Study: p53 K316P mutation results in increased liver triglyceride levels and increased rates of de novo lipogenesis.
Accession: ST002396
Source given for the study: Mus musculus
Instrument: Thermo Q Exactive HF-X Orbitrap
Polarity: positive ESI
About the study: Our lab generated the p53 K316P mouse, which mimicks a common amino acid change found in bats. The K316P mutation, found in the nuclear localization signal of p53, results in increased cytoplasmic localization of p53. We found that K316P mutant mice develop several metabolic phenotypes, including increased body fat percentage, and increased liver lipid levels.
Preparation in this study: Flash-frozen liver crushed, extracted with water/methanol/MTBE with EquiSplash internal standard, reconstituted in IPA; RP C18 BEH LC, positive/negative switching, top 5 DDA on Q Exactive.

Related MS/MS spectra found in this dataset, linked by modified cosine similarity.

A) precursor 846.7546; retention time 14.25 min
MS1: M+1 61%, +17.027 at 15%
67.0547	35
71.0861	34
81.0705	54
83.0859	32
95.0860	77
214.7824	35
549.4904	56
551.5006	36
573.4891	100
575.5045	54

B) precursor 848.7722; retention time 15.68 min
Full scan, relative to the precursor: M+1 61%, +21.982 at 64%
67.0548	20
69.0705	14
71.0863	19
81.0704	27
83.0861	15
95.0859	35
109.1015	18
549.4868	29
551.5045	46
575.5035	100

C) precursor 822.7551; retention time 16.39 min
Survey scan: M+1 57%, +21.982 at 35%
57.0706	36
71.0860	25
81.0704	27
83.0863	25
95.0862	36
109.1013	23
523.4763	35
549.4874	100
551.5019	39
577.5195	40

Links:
B = C +C2H2 (26.0172)
B = A +H2 (2.0176)

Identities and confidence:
C: triacylglycerol; TG 48:1; C51H96O6; [M+NH4]+. Sum composition; the individual chains are not resolved.
B: Level 3: TG 50:2 | C53H98O6 | [M+NH4]+.
A: The ion is C53H100NO6+. Class: Glycerolipids.
